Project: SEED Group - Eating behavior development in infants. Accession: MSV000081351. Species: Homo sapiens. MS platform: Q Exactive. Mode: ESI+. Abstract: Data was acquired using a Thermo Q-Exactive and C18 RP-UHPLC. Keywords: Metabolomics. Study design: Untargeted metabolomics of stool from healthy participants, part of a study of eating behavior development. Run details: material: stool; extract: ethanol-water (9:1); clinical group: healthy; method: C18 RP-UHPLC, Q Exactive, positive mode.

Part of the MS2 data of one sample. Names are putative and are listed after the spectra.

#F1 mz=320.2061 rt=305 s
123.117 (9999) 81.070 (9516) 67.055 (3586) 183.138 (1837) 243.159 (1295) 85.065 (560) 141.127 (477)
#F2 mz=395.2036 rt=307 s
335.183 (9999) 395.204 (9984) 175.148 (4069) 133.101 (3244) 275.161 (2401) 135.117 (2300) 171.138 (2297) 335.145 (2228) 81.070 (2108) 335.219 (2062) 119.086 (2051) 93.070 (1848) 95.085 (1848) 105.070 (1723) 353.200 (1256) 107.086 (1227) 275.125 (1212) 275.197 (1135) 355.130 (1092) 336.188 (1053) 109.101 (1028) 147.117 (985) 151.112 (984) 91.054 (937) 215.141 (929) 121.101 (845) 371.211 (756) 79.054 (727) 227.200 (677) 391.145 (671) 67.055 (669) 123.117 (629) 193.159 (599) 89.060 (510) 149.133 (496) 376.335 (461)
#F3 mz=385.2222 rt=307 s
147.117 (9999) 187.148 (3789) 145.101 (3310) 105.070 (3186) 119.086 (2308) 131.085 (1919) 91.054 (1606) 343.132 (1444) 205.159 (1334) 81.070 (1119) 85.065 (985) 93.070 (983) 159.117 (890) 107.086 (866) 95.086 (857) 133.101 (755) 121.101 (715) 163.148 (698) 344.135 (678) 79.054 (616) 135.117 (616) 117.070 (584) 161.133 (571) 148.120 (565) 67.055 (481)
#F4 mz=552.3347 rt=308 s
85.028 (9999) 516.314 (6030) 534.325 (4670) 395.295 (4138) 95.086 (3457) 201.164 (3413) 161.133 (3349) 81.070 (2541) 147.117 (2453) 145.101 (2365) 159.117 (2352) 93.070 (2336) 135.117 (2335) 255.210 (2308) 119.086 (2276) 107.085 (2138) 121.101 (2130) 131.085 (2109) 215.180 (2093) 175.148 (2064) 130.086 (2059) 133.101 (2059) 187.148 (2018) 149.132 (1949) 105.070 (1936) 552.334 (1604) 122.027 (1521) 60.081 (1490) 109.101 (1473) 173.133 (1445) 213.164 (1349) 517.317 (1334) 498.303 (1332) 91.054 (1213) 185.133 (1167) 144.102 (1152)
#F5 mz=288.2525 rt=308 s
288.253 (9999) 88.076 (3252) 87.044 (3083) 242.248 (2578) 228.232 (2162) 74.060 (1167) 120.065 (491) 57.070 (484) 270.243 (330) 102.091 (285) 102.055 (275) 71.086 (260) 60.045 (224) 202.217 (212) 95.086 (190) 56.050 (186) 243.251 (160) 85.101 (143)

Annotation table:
F1 (320.2061): Ion formula C15H30NO6+; adduct and structure open.
Assigned peaks: 243.159: C13H23O4+ loss of C2H7NO2 | 183.138: C11H19O2+ | 141.127: C9H17O+ | 123.117: C9H15+ | 85.065: C5H9O+ | 81.070: C6H9+ | 67.055: C5H7+
F2 (395.2036): C19H32NaO7+; most likely C19H32O7 as [M+Na]+. No structure assigned.
Assigned peaks: 395.204: C19H32NaO7+ (precursor) | 335.183: C17H28NaO5+ loss of C2H4O2 | 335.145: C16H24NaO6+ loss of C3H8O | 275.197: C16H28NaO2+ | 275.161: C15H24NaO3+ | 275.125: C14H20NaO4+ | 227.200: C14H27O2+ | 215.141: C13H20NaO+ | 193.159: C13H21O+ | 175.148: C13H19+ | 171.138: C10H19O2+ | 151.112: C10H15O+ | 149.133: C11H17+ | 147.117: C11H15+ | 135.117: C10H15+ | 123.117: C9H15+ | 121.101: C9H13+ | 119.086: C9H11+ | 109.101: C8H13+ | 107.086: C8H11+ | 105.070: C8H9+ | 95.085: C7H11+ | 93.070: C7H9+ | 91.054: C7H7+ | 89.060: C4H9O2+ | 81.070: C6H9+ | 79.054: C6H7+ | 67.055: C5H7+
F3 (385.2222): C20H33O7+; most likely C20H32O7 as [M+H]+. No structure assigned.
Assigned peaks: 205.159: C14H21O+ | 187.148: C14H19+ | 163.148: C12H19+ | 161.133: C12H17+ | 159.117: C12H15+ | 147.117: C11H15+ | 145.101: C11H13+ | 135.117: C10H15+ | 131.085: C10H11+ | 121.101: C9H13+ | 119.086: C9H11+ | 117.070: C9H9+ | 107.086: C8H11+ | 105.070: C8H9+ | 95.086: C7H11+ | 93.070: C7H9+ | 91.054: C7H7+ | 85.065: C5H9O+ | 81.070: C6H9+ | 79.054: C6H7+ | 67.055: C5H7+
F4 (552.3347): C30H50NO6S+; most likely C30H49NO6S as [M+H]+. No structure assigned.
Assigned peaks: 552.334: C30H50NO6S+ (precursor) | 534.325: C30H48NO5S+ loss of H2O | 516.314: C30H46NO4S+ loss of 2 H2O | 498.303: C30H44NO3S+ loss of 3 H2O | 395.295: C27H39O2+ | 255.210: C19H27+ | 215.180: C16H23+ | 213.164: C16H21+ | 201.164: C15H21+ | 187.148: C14H19+ | 185.133: C14H17+ | 175.148: C13H19+ | 173.133: C13H17+ | 161.133: C12H17+ | 159.117: C12H15+ | 149.132: C11H17+ | 147.117: C11H15+ | 145.101: C11H13+ | 144.102: C7H14NO2+ | 135.117: C10H15+ | 131.085: C10H11+ | 130.086: C6H12NO2+ | 122.027: C3H8NO2S+ | 121.101: C9H13+ | 119.086: C9H11+ | 109.101: C8H13+ | 107.085: C8H11+ | 105.070: C8H9+ | 95.086: C7H11+ | 93.070: C7H9+ | 91.054: C7H7+ | 85.028: C4H5O2+ | 81.070: C6H9+ | 60.081: C3H10N+
F5 (288.2525): C16H34NO3+; most likely C16H33NO3 as [M+H]+. No structure assigned.
Possible structures for C16H33NO3 [M+H]+ (probability): 2-(dodecylamino)-4-hydroxybutanoic acid, CCCCCCCCCCCCNC(CCO)C(=O)O: 0.07 | 2-(dodecylamino)-3-hydroxybutanoic acid, CCCCCCCCCCCCNC(C(=O)O)C(C)O: 0.06 | 4-[dodecyl(hydroxy)amino]butanoic acid, CCCCCCCCCCCCN(O)CCCC(=O)O: 0.04 | other: 0.83
Assigned peaks: 288.253: C16H34NO3+ (precursor) | 270.243: C16H32NO2+ loss of H2O | 242.248: C15H32NO+ loss of CH2O2 | 228.232: C14H30NO+ loss of C2H4O2 | 202.217: C12H28NO+ loss of C4H6O2 | 120.065: C4H10NO3+ | 102.091: C5H12NO+ | 102.055: C4H8NO2+ | 95.086: C7H11+ | 88.076: C4H10NO+ | 87.044: C4H7O2+ | 85.101: C6H13+ | 74.060: C3H8NO+ | 71.086: C5H11+ | 60.045: C2H6NO+ | 57.070: C4H9+ | 56.050: C3H6N+
